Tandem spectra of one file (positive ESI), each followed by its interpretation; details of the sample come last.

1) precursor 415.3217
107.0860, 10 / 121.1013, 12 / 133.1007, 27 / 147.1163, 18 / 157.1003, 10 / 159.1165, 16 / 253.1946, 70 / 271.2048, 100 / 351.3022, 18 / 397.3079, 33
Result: Ion C27H43O3+, likely [M+H]+ of C27H42O3; structure open. Likely class: Steroids and steroid derivatives. (p = 0.82).
Fragment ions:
- 397.3079: C27H41O2+ (loss of H2O)
- 271.2048: C19H27O+ (loss of C8H16O2)
- 253.1946: C19H25+ (loss of C8H18O3)
- 159.1165: C12H15+
- 157.1003: C12H13+
- 147.1163: C11H15+
- 133.1007: C10H13+
- 121.1013: C9H13+
- 107.0860: C8H11+
Chance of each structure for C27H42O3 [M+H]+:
- Pseudodiosgenin, CC1=C(CCC(C)CO)OC2CC3C4CC=C5CC(O)CCC5(C)C4CCC3(C)C12, p=29%
- diosgenin, CC1CCC2(OC1)OC1CC3C4CC=C5CC(O)CCC5(C)C4CCC3(C)C1C2C, p=17%
- CC(C)CCCC1C(=O)OCC23CCC4C(CC=C5CC(O)CCC54C)C2CCC13, p=14%
- CC1CCC2(OC1)OC1CC3C4CC=C5CC(O)CCC5(C)C4CCC3C1(C)C2C, p=4%
- other, p=36%

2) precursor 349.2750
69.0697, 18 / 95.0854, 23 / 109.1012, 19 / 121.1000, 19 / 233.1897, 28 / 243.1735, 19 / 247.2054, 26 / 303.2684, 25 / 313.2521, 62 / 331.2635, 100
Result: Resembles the [M+H-H2O]+ spectrum of Prostaglandin A1 (CCCCCC(O)C=CC1C=CC(=O)C1CCCCCCC(=O)O, m/z 319.2268); the precursor differs by +C2H6. That gives C22H37O3+. The formula is firmer than the structure.
Fragment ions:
- 331.2635: C22H35O2+ (loss of H2O)
- 313.2521: C22H33O+ (loss of 2 H2O)
- 303.2684: C21H35O+ (loss of CH2O2)
- 233.1897: C16H25O+ (loss of C6H12O2)
- 109.1012: C8H13+
- 95.0854: C7H11+
- 69.0697: C5H9+

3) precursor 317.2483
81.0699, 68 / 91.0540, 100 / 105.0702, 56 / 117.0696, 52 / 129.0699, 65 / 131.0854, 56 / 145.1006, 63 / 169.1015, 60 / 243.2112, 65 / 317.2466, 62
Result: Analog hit: FA 20:4;O | [M+H-H2O]+ | delta +14.0157 | +CH2. Ion formula C21H33O2+. Reads as one more CH2 (methylated form or homolog). The scaffold is a hypothesis.
Fragment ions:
- 317.2466: precursor
- 243.2112: C18H27+ (loss of C3H6O2)
- 169.1015: C13H13+ (loss of C8H20O2)
- 145.1006: C11H13+ (loss of C10H20O2)
- 131.0854: C10H11+ (loss of C11H22O2)
- 129.0699: C10H9+ (loss of C11H24O2)
- 117.0696: C9H9+
- 105.0702: C8H9+
- 91.0540: C7H7+
- 81.0699: C6H9+

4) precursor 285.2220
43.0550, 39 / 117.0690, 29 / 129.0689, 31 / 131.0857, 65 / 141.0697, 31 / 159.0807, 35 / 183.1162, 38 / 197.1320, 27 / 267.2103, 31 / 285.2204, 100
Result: Ion formula C20H29O+; adduct and structure open. (p = 1.00).
Fragment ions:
- 285.2204: precursor
- 267.2103: C20H27+ (loss of H2O)
- 197.1320: C15H17+ (loss of C5H12O)
- 183.1162: C14H15+ (loss of C6H14O)
- 159.0807: C11H11O+ (loss of C9H18)
- 141.0697: C11H9+ (loss of C9H20O)
- 131.0857: C10H11+ (loss of C10H18O)
- 129.0689: C10H9+ (loss of C10H20O)
- 117.0690: C9H9+ (loss of C11H20O)
- 43.0550: C3H7+

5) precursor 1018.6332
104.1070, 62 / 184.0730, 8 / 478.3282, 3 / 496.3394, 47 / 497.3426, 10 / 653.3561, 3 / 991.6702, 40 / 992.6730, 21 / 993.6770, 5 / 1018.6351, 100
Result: Unknown.

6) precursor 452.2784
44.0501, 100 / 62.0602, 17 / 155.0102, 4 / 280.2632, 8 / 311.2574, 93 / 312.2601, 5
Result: Lipid: LPE 16:1 (C21H42NO7P, [M+H]+).
Fragment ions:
- 311.2574: C19H35O3+ (loss of C2H8NO4P)
- 280.2632: C18H34NO+ (loss of C3H9O6P)
- 155.0102: C3H8O5P+
- 62.0602: C2H8NO+
- 44.0501: C2H6N+

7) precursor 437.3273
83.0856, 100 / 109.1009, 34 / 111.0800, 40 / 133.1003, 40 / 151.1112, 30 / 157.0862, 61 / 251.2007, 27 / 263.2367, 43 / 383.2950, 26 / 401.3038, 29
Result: Ion formula probably C26H45O5+. (p = 0.69).
Fragment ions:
- 401.3038: C26H41O3+ (loss of 2 H2O)
- 383.2950: C26H39O2+ (loss of 3 H2O)
- 263.2367: C18H31O+ (loss of C8H14O4)
- 251.2007: C16H27O2+ (loss of C10H18O3)
- 157.0862: C8H13O3+
- 151.1112: C10H15O+
- 133.1003: C10H13+
- 111.0800: C7H11O+
- 109.1009: C8H13+
- 83.0856: C6H11+

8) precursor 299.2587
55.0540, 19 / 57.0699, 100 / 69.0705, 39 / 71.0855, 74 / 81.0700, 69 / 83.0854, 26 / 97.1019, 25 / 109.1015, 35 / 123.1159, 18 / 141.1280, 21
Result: Ion formula C18H35O3+; adduct and structure open. Likely class: Fatty Acyls. (p = 1.00).
Fragment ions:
- 141.1280: C9H17O+ (loss of C9H18O2)
- 123.1159: C9H15+ (loss of C9H20O3)
- 109.1015: C8H13+ (loss of C10H22O3)
- 97.1019: C7H13+
- 83.0854: C6H11+
- 81.0700: C6H9+
- 71.0855: C5H11+
- 69.0705: C5H9+
- 57.0699: C4H9+
- 55.0540: C4H7+

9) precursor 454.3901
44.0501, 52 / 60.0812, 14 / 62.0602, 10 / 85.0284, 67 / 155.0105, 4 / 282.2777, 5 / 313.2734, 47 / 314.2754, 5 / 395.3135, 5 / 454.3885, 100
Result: Lipid: CAR 20:1 (C27H51NO4, [M+H]+).
Fragment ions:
- 454.3885: precursor
- 395.3135: C24H43O4+ (loss of C3H9N)
- 313.2734: C19H37O3+ (loss of C8H15NO)
- 282.2777: C18H36NO+ (loss of C9H16O3)
- 85.0284: C4H5O2+
- 62.0602: C2H8NO+
- 60.0812: C3H10N+
- 44.0501: C2H6N+

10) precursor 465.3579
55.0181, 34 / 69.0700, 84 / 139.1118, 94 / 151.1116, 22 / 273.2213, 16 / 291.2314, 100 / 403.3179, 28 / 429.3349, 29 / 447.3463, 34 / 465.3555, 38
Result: Ion formula probably C28H49O5+. (p = 0.88).
Fragment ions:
- 465.3555: precursor
- 447.3463: C28H47O4+ (loss of H2O)
- 429.3349: C28H45O3+ (loss of 2 H2O)
- 291.2314: C19H31O2+ (loss of C9H18O3)
- 273.2213: C19H29O+ (loss of C9H20O4)
- 151.1116: C10H15O+
- 139.1118: C9H15O+
- 69.0700: C5H9+
- 55.0181: C3H3O+

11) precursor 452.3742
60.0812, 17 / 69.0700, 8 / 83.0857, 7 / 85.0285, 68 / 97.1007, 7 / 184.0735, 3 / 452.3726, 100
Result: Ion formula C27H50NO4+; adduct and structure open. Likely class: Fatty Acyls. (p = 1.00).
Fragment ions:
- 452.3726: precursor
- 97.1007: C7H13+
- 85.0285: C4H5O2+
- 83.0857: C6H11+
- 69.0700: C5H9+
- 60.0812: C3H10N+

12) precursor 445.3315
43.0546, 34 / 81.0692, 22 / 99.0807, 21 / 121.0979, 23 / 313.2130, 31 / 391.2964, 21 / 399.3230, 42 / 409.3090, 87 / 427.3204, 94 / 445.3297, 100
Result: Ion formula C28H45O4+; adduct and structure open. (p = 0.97).
Fragment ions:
- 445.3297: precursor
- 427.3204: C28H43O3+ (loss of H2O)
- 409.3090: C28H41O2+ (loss of 2 H2O)
- 99.0807: C6H11O+
- 81.0692: C6H9+
- 43.0546: C3H7+
Chance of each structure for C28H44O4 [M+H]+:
- C=C(C)C(C)CCC(C)C1CCC2C3CC(=O)C4(O)CC(=O)CCC4(C)C3CC(O)C12C, p=4%
- 3beta,5alpha,9alpha-trihydroxyergosta-7,22-dien-6-one, CC(C)C(C)C=CC(C)C1CCC2C3=CC(=O)C4(O)CC(O)CCC4(C)C3(O)CCC21C, p=4%
- C=C(C)C(C)CCC(C)C1CCC2C3CC(=O)C4(O)CC(O)CCC4(C)C3CC(=O)C12C, p=3%
- other, p=89%

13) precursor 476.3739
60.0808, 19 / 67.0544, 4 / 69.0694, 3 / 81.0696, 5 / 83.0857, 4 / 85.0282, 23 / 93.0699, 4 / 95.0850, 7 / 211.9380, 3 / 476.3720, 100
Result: Ion formula C29H50NO4+; adduct and structure open. Likely class: Fatty Acyls. (p = 1.00).
Fragment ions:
- 476.3720: precursor
- 95.0850: C7H11+
- 93.0699: C7H9+
- 85.0282: C4H5O2+
- 83.0857: C6H11+
- 81.0696: C6H9+
- 69.0694: C5H9+
- 67.0544: C5H7+
- 60.0808: C3H10N+

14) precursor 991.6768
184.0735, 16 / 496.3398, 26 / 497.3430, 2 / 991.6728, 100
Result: Ion formula C48H101N2O14P2+; adduct and structure open. Likely class: Glycerophospholipids. (p = 0.98).
Fragment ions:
- 991.6728: precursor
- 184.0735: C5H15NO4P+

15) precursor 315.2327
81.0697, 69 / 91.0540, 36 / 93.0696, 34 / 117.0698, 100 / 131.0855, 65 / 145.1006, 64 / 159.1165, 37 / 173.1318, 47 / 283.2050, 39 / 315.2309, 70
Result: Ion formula C21H31O2+; adduct and structure open. (p = 1.00).
Fragment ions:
- 315.2309: precursor
- 283.2050: C20H27O+ (loss of CH4O)
- 173.1318: C13H17+ (loss of C8H14O2)
- 159.1165: C12H15+ (loss of C9H16O2)
- 145.1006: C11H13+ (loss of C10H18O2)
- 131.0855: C10H11+ (loss of C11H20O2)
- 117.0698: C9H9+ (loss of C12H22O2)
- 93.0696: C7H9+
- 91.0540: C7H7+
- 81.0697: C6H9+

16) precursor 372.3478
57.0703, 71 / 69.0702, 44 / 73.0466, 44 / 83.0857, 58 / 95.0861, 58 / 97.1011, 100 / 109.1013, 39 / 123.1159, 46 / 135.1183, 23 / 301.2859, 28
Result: Ion formula C22H46NO3+; adduct and structure open. (p = 0.99).
Fragment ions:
- 123.1159: C9H15+
- 109.1013: C8H13+
- 97.1011: C7H13+
- 95.0861: C7H11+
- 83.0857: C6H11+
- 69.0702: C5H9+
- 57.0703: C4H9+

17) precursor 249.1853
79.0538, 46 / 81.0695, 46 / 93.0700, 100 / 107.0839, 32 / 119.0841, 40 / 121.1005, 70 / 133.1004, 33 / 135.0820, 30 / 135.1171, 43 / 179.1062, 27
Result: Ion formula C16H25O2+; adduct and structure open. (p = 1.00).
Fragment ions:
- 179.1062: C11H15O2+ (loss of C5H10)
- 135.1171: C10H15+ (loss of C6H10O2)
- 133.1004: C10H13+ (loss of C6H12O2)
- 121.1005: C9H13+ (loss of C7H12O2)
- 93.0700: C7H9+ (loss of C9H16O2)
- 81.0695: C6H9+ (loss of C10H16O2)
- 79.0538: C6H7+ (loss of C10H18O2)

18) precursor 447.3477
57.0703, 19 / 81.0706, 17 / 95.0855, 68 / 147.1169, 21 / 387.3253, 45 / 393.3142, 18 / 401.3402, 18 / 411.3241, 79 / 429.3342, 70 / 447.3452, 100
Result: Ion formula C28H47O4+; adduct and structure open. (p = 0.95).
Fragment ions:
- 447.3452: precursor
- 429.3342: C28H45O3+ (loss of H2O)
- 411.3241: C28H43O2+ (loss of 2 H2O)
- 401.3402: C27H45O2+ (loss of CH2O2)
- 393.3142: C28H41O+ (loss of 3 H2O)
- 387.3253: C26H43O2+ (loss of C2H4O2)
- 147.1169: C11H15+
- 95.0855: C7H11+
- 81.0706: C6H9+
- 57.0703: C4H9+

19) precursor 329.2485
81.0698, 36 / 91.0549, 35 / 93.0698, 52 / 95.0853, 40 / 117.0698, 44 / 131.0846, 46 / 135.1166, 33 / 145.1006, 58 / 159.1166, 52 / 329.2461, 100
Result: Ion formula C22H33O2+; adduct and structure open. (p = 1.00).
Fragment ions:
- 329.2461: precursor
- 159.1166: C12H15+ (loss of C10H18O2)
- 145.1006: C11H13+ (loss of C11H20O2)
- 135.1166: C10H15+ (loss of C12H18O2)
- 131.0846: C10H11+ (loss of C12H22O2)
- 117.0698: C9H9+
- 95.0853: C7H11+
- 93.0698: C7H9+
- 91.0549: C7H7+
- 81.0698: C6H9+

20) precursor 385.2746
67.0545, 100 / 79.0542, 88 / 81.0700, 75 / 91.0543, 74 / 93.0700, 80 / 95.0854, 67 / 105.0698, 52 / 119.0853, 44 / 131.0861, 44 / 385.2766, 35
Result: Ion formula C25H37O3+; adduct and structure open. (p = 0.99).
Fragment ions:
- 385.2766: precursor
- 131.0861: C10H11+
- 119.0853: C9H11+
- 105.0698: C8H9+
- 95.0854: C7H11+
- 93.0700: C7H9+
- 91.0543: C7H7+
- 81.0700: C6H9+
- 79.0542: C6H7+
- 67.0545: C5H7+

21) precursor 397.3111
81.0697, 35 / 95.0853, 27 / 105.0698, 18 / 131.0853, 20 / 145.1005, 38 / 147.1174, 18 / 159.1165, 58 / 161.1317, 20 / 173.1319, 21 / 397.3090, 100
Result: Ion formula C27H41O2+; adduct and structure open. Likely class: Steroids and steroid derivatives. (p = 1.00).
Fragment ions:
- 397.3090: precursor
- 173.1319: C13H17+
- 161.1317: C12H17+
- 159.1165: C12H15+
- 147.1174: C11H15+
- 145.1005: C11H13+
- 131.0853: C10H11+
- 105.0698: C8H9+
- 95.0853: C7H11+
- 81.0697: C6H9+

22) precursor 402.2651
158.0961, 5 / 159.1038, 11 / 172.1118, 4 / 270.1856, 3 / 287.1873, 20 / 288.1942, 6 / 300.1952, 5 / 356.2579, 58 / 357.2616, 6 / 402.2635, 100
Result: Ion C24H36NO4+, likely [M+H]+ of C24H35NO4; structure open. Likely class: Carboxylic acids and derivatives. (p = 0.97).
Fragment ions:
- 402.2635: precursor
- 356.2579: C23H34NO2+ (loss of CH2O2)
- 300.1952: C19H26NO2+ (loss of C5H10O2)
- 288.1942: C18H26NO2+ (loss of C6H10O2)
- 287.1873: C18H25NO2+•
- 270.1856: C18H24NO+ (loss of C6H12O3)
- 172.1118: C12H14N+
- 159.1038: C11H13N+•
- 158.0961: C11H12N+

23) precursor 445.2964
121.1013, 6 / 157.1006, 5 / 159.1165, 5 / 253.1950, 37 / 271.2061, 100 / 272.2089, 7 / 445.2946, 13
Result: Ion formula C27H41O5+; adduct and structure open. (p = 1.00).
Fragment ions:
- 445.2946: precursor
- 271.2061: C19H27O+ (loss of C8H14O4)
- 253.1950: C19H25+ (loss of C8H16O5)
- 159.1165: C12H15+
- 157.1006: C12H13+
- 121.1013: C9H13+

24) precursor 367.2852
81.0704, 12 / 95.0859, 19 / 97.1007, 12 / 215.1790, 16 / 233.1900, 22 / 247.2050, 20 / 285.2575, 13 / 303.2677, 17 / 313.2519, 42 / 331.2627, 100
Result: Ion formula C22H39O4+; adduct and structure open. (p = 0.98).
Fragment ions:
- 331.2627: C22H35O2+ (loss of 2 H2O)
- 313.2519: C22H33O+ (loss of 3 H2O)
- 303.2677: C21H35O+ (loss of CH2O2 + H2O)
- 285.2575: C21H33+ (loss of CH6O4)
- 247.2050: C17H27O+ (loss of C5H12O3)
- 233.1900: C16H25O+ (loss of C6H14O3)
- 97.1007: C7H13+
- 95.0859: C7H11+
- 81.0704: C6H9+

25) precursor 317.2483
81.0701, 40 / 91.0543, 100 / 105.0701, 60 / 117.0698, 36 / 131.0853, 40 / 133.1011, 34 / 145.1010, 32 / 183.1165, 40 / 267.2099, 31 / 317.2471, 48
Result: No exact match. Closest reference: FA 20:4;O ([M+H-H2O]+ 303.2319), shifted by +14.0157 (+CH2). That gives C21H33O2+. Likely change: one more CH2 (methylated form or homolog). The formula is firmer than the structure.
Fragment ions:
- 317.2471: precursor
- 267.2099: C20H27+ (loss of CH6O2)
- 145.1010: C11H13+ (loss of C10H20O2)
- 133.1011: C10H13+ (loss of C11H20O2)
- 131.0853: C10H11+ (loss of C11H22O2)
- 117.0698: C9H9+
- 105.0701: C8H9+
- 91.0543: C7H7+
- 81.0701: C6H9+

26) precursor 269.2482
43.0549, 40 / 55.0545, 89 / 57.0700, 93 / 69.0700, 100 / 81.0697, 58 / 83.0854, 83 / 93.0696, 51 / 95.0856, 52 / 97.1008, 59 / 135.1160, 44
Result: Ion formula C17H33O2+; adduct and structure open. Likely class: Fatty Acyls. (p = 1.00).
Fragment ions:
- 135.1160: C10H15+ (loss of C7H18O2)
- 97.1008: C7H13+ (loss of C10H20O2)
- 95.0856: C7H11+ (loss of C10H22O2)
- 93.0696: C7H9+ (loss of C10H24O2)
- 83.0854: C6H11+ (loss of C11H22O2)
- 81.0697: C6H9+ (loss of C11H24O2)
- 69.0700: C5H9+
- 57.0700: C4H9+
- 55.0545: C4H7+
- 43.0549: C3H7+
Chance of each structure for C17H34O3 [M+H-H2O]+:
- methyl 7-hydroxyhexadecanoate, CCCCCCCCCC(O)CCCCCC(=O)OC, p=7%
- methyl 10-hydroxyhexadecanoate, CCCCCCC(O)CCCCCCCCC(=O)OC, p=7%
- methyl 8-hydroxyhexadecanoate, CCCCCCCCC(O)CCCCCCC(=O)OC, p=6%
- methyl 6-hydroxyhexadecanoate, CCCCCCCCCCC(O)CCCCC(=O)OC, p=5%
- methyl 9-hydroxyhexadecanoate, CCCCCCCC(O)CCCCCCCC(=O)OC, p=3%
- other, p=72%

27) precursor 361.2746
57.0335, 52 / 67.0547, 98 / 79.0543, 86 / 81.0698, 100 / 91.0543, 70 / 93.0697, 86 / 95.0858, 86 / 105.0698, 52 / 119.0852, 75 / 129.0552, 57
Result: Ion formula C23H37O3+; adduct and structure open. (p = 1.00).
Fragment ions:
- 129.0552: C6H9O3+
- 119.0852: C9H11+
- 105.0698: C8H9+
- 95.0858: C7H11+
- 93.0697: C7H9+
- 91.0543: C7H7+
- 81.0698: C6H9+
- 79.0543: C6H7+
- 67.0547: C5H7+
- 57.0335: C3H5O+

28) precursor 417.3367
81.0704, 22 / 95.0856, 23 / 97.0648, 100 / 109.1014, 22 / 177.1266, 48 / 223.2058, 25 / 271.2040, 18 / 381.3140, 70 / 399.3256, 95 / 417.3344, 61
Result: Ion C27H45O3+, likely [M+H]+ of C27H44O3; structure open. Likely class: Steroids and steroid derivatives. (p = 0.79).
Fragment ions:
- 417.3344: precursor
- 399.3256: C27H43O2+ (loss of H2O)
- 381.3140: C27H41O+ (loss of 2 H2O)
- 223.2058: C15H27O+ (loss of C12H18O2)
- 177.1266: C12H17O+
- 109.1014: C8H13+
- 97.0648: C6H9O+
- 95.0856: C7H11+
- 81.0704: C6H9+
Chance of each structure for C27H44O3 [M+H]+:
- 7alpha,26-dihydroxycholest-4-en-3-one, CC(CO)CCCC(C)C1CCC2C3C(O)CC4=CC(=O)CCC4(C)C3CCC12C, p=25%
- 7alpha,25-dihydroxy-4-cholesten-3-one, CC(CCCC(C)(C)O)C1CCC2C3C(O)CC4=CC(=O)CCC4(C)C3CCC12C, p=5%
- CC12CCC(=O)C=C1CC(CCCCCCCO)C1C2CCC2(C)C1CCC2(C)O, p=4%
- 7alpha,24-dihydroxycholest-4-en-3-one, CC(C)C(O)CCC(C)C1CCC2C3C(O)CC4=CC(=O)CCC4(C)C3CCC12C, p=3%
- other, p=63%

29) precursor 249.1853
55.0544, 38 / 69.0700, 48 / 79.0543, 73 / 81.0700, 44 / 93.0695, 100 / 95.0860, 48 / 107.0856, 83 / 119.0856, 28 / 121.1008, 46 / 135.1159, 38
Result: Ion formula C16H25O2+; adduct and structure open. (p = 1.00).
Fragment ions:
- 135.1159: C10H15+ (loss of C6H10O2)
- 121.1008: C9H13+ (loss of C7H12O2)
- 119.0856: C9H11+ (loss of C7H14O2)
- 107.0856: C8H11+ (loss of C8H14O2)
- 95.0860: C7H11+ (loss of C9H14O2)
- 93.0695: C7H9+ (loss of C9H16O2)
- 81.0700: C6H9+ (loss of C10H16O2)
- 79.0543: C6H7+ (loss of C10H18O2)
- 69.0700: C5H9+ (loss of C11H16O2)
- 55.0544: C4H7+ (loss of C12H18O2)

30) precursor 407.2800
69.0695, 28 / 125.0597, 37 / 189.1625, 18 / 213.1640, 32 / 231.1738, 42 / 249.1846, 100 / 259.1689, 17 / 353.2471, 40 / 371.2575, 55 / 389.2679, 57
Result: Ion formula C24H39O5+; adduct and structure open. (p = 0.99).
Fragment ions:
- 389.2679: C24H37O4+ (loss of H2O)
- 371.2575: C24H35O3+ (loss of 2 H2O)
- 353.2471: C24H33O2+ (loss of 3 H2O)
- 259.1689: C17H23O2+ (loss of C7H16O3)
- 249.1846: C16H25O2+ (loss of C8H14O3)
- 231.1738: C16H23O+ (loss of C8H16O4)
- 213.1640: C16H21+ (loss of C8H18O5)
- 125.0597: C7H9O2+
- 69.0695: C5H9+

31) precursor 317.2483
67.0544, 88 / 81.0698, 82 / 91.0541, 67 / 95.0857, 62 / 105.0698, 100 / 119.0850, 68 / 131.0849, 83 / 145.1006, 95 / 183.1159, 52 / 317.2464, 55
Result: Ion formula C21H33O2+; adduct and structure open. (p = 1.00).
Fragment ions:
- 317.2464: precursor
- 145.1006: C11H13+ (loss of C10H20O2)
- 131.0849: C10H11+ (loss of C11H22O2)
- 119.0850: C9H11+ (loss of C12H22O2)
- 105.0698: C8H9+
- 95.0857: C7H11+
- 91.0541: C7H7+
- 81.0698: C6H9+
- 67.0544: C5H7+

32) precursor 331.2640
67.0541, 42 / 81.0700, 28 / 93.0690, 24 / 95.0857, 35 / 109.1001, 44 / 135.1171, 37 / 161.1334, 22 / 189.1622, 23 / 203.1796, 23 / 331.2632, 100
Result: Ion formula C22H35O2+; adduct and structure open. (p = 1.00).
Fragment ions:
- 331.2632: precursor
- 203.1796: C15H23+ (loss of C7H12O2)
- 135.1171: C10H15+ (loss of C12H20O2)
- 109.1001: C8H13+
- 95.0857: C7H11+
- 93.0690: C7H9+
- 81.0700: C6H9+
- 67.0541: C5H7+

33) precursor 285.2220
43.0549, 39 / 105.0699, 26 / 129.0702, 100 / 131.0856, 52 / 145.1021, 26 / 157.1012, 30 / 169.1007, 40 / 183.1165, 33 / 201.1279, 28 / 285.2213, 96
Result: Ion formula C20H29O+; adduct and structure open. (p = 0.99).
Fragment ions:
- 285.2213: precursor
- 201.1279: C14H17O+ (loss of C6H12)
- 183.1165: C14H15+ (loss of C6H14O)
- 169.1007: C13H13+ (loss of C7H16O)
- 157.1012: C12H13+ (loss of C8H16O)
- 131.0856: C10H11+ (loss of C10H18O)
- 129.0702: C10H9+ (loss of C10H20O)
- 105.0699: C8H9+ (loss of C12H20O)
- 43.0549: C3H7+

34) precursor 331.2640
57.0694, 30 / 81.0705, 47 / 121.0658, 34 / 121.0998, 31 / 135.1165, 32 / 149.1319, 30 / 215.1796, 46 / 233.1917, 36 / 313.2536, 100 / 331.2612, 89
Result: Ion formula C22H35O2+; adduct and structure open. (p = 1.00).
Fragment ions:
- 331.2612: precursor
- 313.2536: C22H33O+ (loss of H2O)
- 215.1796: C16H23+ (loss of C6H12O2)
- 149.1319: C11H17+ (loss of C11H18O2)
- 135.1165: C10H15+ (loss of C12H20O2)
- 81.0705: C6H9+
- 57.0694: C4H9+

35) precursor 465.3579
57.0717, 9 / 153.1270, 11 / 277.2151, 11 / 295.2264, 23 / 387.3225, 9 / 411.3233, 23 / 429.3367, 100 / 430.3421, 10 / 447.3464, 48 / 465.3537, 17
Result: Ion formula C28H49O5+; adduct and structure open. (p = 0.94).
Fragment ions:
- 465.3537: precursor
- 447.3464: C28H47O4+ (loss of H2O)
- 429.3367: C28H45O3+ (loss of 2 H2O)
- 295.2264: C18H31O3+ (loss of C10H18O2)
- 277.2151: C18H29O2+ (loss of C10H20O3)
- 153.1270: C10H17O+

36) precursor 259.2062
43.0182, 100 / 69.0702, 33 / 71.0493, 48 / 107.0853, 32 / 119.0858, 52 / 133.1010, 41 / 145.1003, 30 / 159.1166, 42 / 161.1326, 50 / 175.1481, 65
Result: Ion formula C18H27O+; adduct and structure open. Likely class: Prenol lipids. (p = 1.00).
Fragment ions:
- 175.1481: C13H19+ (loss of C5H8O)
- 161.1326: C12H17+ (loss of C6H10O)
- 159.1166: C12H15+ (loss of C6H12O)
- 145.1003: C11H13+ (loss of C7H14O)
- 133.1010: C10H13+ (loss of C8H14O)
- 119.0858: C9H11+ (loss of C9H16O)
- 107.0853: C8H11+ (loss of C10H16O)
- 71.0493: C4H7O+ (loss of C14H20)
- 69.0702: C5H9+ (loss of C13H18O)
- 43.0182: C2H3O+

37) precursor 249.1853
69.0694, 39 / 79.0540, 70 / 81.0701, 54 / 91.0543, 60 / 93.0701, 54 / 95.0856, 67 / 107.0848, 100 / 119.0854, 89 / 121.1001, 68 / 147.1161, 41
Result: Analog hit: FA 18:4 | [M+H]+ | delta -28.0313 | -C2H4. That gives C16H24O2 ([M+H]+). Probably C2H4 fewer (chain two carbons shorter); the site is not known. Treat the relationship as a lead only.
Fragment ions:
- 147.1161: C11H15+ (loss of C5H10O2)
- 121.1001: C9H13+ (loss of C7H12O2)
- 119.0854: C9H11+ (loss of C7H14O2)
- 107.0848: C8H11+ (loss of C8H14O2)
- 95.0856: C7H11+ (loss of C9H14O2)
- 93.0701: C7H9+ (loss of C9H16O2)
- 91.0543: C7H7+ (loss of C9H18O2)
- 81.0701: C6H9+ (loss of C10H16O2)
- 79.0540: C6H7+ (loss of C10H18O2)
- 69.0694: C5H9+ (loss of C11H16O2)

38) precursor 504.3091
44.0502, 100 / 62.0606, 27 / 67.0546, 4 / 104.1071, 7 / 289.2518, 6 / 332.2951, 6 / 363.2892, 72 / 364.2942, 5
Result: lysophosphatidylethanolamine; LPE 20:3; C25H46NO7P; [M+H]+.
Fragment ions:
- 363.2892: C23H39O3+ (loss of C2H8NO4P)
- 332.2951: C22H38NO+ (loss of C3H9O6P)
- 289.2518: C20H33O+
- 67.0546: C5H7+
- 62.0606: C2H8NO+
- 44.0502: C2H6N+

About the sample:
Organism or sample type: Homo sapiens
Acquired on: 6545 Q-TOF LC/MS
Study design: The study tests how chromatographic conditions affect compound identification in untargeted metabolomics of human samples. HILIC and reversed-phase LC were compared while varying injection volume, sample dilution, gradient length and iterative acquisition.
Sample metadata: dose: 40 uL injection
Dataset: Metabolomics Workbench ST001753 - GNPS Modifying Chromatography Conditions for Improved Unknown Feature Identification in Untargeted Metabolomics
Keywords: GNPS
